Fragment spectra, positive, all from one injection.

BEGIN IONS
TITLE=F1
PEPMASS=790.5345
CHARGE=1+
86.0966 2
184.0735 100 C5H15NO4P+
185.0770 21
186.0778 8
END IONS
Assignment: Tentative composition C45H77NO8P+.

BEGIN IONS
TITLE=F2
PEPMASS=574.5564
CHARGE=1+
250.2530 13 C17H32N+
250.8891 2
262.2528 100 C18H32N+
264.2677 10 C18H34N+
280.2630 15 C18H34NO+
290.2846 3
304.7685 2
335.9806 2
385.1868 2
406.1229 3
520.9088 2
556.5404 3
574.5544 9 precursor
END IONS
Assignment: Ion formula C38H72NO2+; adduct and structure open. (p = 1.00).

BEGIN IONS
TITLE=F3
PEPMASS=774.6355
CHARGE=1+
81.0700 1
86.0964 1
95.0857 1
97.1012 1
184.0734 100 C5H15NO4P+
185.0770 4
631.5643 3
632.5699 6
633.5730 37
774.6379 4 precursor
END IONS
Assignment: Lipid: PC O-36:1 (C44H88NO7P, [M+H]+).

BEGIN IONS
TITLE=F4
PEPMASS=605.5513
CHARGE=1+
57.0702 7 C4H9+
65.0768 4
67.0545 7 C5H7+
69.0705 5 C5H9+
71.0857 9 C5H11+
73.9096 4
81.0701 10 C6H9+
83.0857 8 C6H11+
95.0853 11 C7H11+
97.1012 9 C7H13+
109.1014 8 C8H13+
111.1171 7 C8H15+
119.0085 5
135.1164 6 C10H15+
239.7322 5
265.2542 7
267.2672 8 C18H35O+
410.7642 5
605.5536 100 precursor
END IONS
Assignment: Ion C39H73O4+, likely [M+H-H2O]+ of C39H74O5; structure open. (p = 0.95).

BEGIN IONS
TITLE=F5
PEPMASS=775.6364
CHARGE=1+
86.0964 1
120.9663 1
164.0082 5
184.0735 100 C5H15NO4P+
185.0771 18
186.0784 6
465.2382 1
613.5575 1
634.5782 1
635.5370 4
733.5147 10
775.6320 3 precursor
END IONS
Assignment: Ion formula C43H88N2O7P+; adduct and structure open. (p = 0.97).

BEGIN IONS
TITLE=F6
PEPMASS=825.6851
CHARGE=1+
74.9170 3
81.0702 3
184.0735 100 C5H15NO4P+
287.8705 4
427.0590 4
517.2531 4
541.3728 4
542.1264 4
566.3288 5
END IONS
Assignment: Ion formula C48H94N2O6P+; adduct and structure open. (p = 0.96).

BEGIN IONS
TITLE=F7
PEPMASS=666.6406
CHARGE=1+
60.0447 26 C2H6NO+
76.0058 3
126.1250 3
132.9552 3
264.2688 21 C18H34N+
265.2531 4
282.2792 33 C18H36NO+
283.2620 3
300.2893 29 C18H38NO2+
311.2958 6 C20H39O2+
318.3005 18 C18H40NO3+
523.0417 3
630.6160 13 C42H80NO2+ (loss of 2 H2O)
648.6287 100 C42H82NO3+ (loss of H2O)
666.6369 17 precursor
END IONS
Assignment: Ion formula C42H84NO4+; adduct and structure open. (p = 1.00).

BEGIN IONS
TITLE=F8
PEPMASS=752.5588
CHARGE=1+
88.1120 32 C5H14N+
95.0855 5 C7H11+
120.9660 28
121.1008 6 C9H13+
164.0083 100 C2H8NNaO4P+
250.2540 7 C17H32N+
278.2791 7
307.2993 16 C21H39O+
441.2354 19
589.5560 6
611.5333 19
622.3711 5
709.5143 84 C39H75NaO7P+ (loss of C2H5N)
752.5557 35 precursor
END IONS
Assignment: Lipid PE O-36:2 (C41H80NO7P, [M+Na]+); chains and positions are not fixed. Another ion of the same compound would help confirm this. (p = 0.91).

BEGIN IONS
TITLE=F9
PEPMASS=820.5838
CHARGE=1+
94.8920 8
120.9661 11
164.0084 100 C2H8NNaO4P+
184.0736 35
213.1606 8
282.3294 9
657.5768 21
679.5660 96
777.5315 13 C42H77NNaO8P+•
820.5781 21 precursor
END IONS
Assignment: Ion formula C45H84NNaO8P+; adduct and structure open. Class: Glycerophospholipids. (p = 0.94).

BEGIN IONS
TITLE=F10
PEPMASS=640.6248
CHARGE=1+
59.0495 2
60.0448 39 C2H6NO+
71.0857 3
186.7848 3
264.2691 21 C18H34N+
265.2530 4
272.2581 4
282.2798 36 C18H36NO+
283.2630 5 C18H35O2+
300.2888 26 C18H38NO2+
318.3010 15 C18H40NO3+
340.3569 7 C22H46NO+
428.8318 3
534.5887 4
604.6035 7 C40H78NO2+ (loss of 2 H2O)
615.1340 4
622.6137 100 C40H80NO3+ (loss of H2O)
623.6118 4
640.6183 6 precursor
END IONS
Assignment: Ion formula C40H82NO4+; adduct and structure open. Class: Sphingolipids. (p = 1.00).

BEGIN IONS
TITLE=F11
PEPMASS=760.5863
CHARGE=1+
55.0088 1
59.0496 1
68.9106 1
86.0967 1
149.0444 1
156.8266 1
184.0735 100 C5H15NO4P+
299.0625 6
300.0634 2
301.0598 3
361.0263 1
578.0853 1
619.5657 12 C40H75O4+
END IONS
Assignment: Ion formula C42H83NO8P+; adduct and structure open. Class: Glycerophospholipids. (p = 1.00).

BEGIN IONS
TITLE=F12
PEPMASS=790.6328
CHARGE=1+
86.0963 2
184.0735 100 C5H15NO4P+
185.0769 16
186.0781 8
790.6331 1 precursor
END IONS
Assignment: Ion formula C44H89NO8P+; adduct and structure open. (p = 1.00).

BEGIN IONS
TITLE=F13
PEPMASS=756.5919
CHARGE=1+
69.0702 2
71.0859 2
81.0700 3
83.0855 3
95.0857 4 C7H11+
107.0857 2
121.1015 2
129.9355 2
135.1180 2
291.2693 3
294.3152 3
307.3004 2
337.2729 3
352.0136 2
365.3052 100 C23H41O3+
392.2925 25 C20H43NO4P+
419.2281 2
483.3724 2
551.4993 2
674.9150 2
END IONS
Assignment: Ion formula C43H83NO7P+; adduct and structure open. Class: Glycerophospholipids. (p = 0.99).

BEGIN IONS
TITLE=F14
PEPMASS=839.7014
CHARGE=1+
126.8903 2
184.0734 100 C5H15NO4P+
186.1566 2
485.2822 2
503.0278 2
END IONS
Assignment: Fragments are those of a sphingomyelin. Mass fits SM 44:3;O2, C49H95N2O6P, as [M+H]+.

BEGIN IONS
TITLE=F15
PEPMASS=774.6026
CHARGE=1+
123.0657 3
184.0736 100 C5H15NO4P+
311.8174 3
477.0208 4
514.4498 3
541.9609 3
549.3598 3
633.5828 98 C41H77O4+
730.8029 4
END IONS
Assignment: Ion formula C43H85NO8P+; adduct and structure open. Class: Glycerophospholipids. (p = 0.98).

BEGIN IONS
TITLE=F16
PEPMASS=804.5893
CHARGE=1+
60.9371 7
92.8633 8
108.1333 10
115.1352 9
117.0910 11 C6H13O2+
120.9663 46
164.0081 100 C2H8NNaO4P+
184.0738 50
307.2976 11 C19H40NaO+
641.5881 12 C43H77O3+
651.6796 12
663.5698 32
731.4072 10
761.5421 90
804.5823 41 precursor
END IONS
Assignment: Ion formula C45H84NNaO7P+; adduct and structure open. Another ion of the same compound would help confirm this. (p = 0.97).

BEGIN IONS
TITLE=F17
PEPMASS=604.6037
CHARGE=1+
59.0494 1
60.0447 1
78.0704 1
134.1439 1
158.0963 1
236.2382 3
252.2688 12 C17H34N+
264.2686 100 C18H34N+
282.2792 11 C18H36NO+
340.3559 3
368.6840 1
429.5184 1
456.7139 2
493.3096 2
534.7300 1
558.8572 1
586.5926 2
604.6000 7 precursor
END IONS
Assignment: Ion formula C40H78NO2+; adduct and structure open. (p = 1.00).

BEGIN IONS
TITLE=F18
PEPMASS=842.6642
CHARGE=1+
59.0607 3
86.0965 2
138.1654 2
184.0734 100 C5H15NO4P+
820.7748 2
842.6672 2 precursor
END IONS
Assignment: Level 3: PC 40:2 | C48H92NO8P | [M+H]+.

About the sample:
Sample origin: Homo sapiens
Instrument: Thermo Q Exactive Orbitrap
Material: LNCaP AI cells
Method: positive polarity, reversed-phase C18
Extract: butanol-methanol (1:1)
Strain: LNCaP AI
Sample: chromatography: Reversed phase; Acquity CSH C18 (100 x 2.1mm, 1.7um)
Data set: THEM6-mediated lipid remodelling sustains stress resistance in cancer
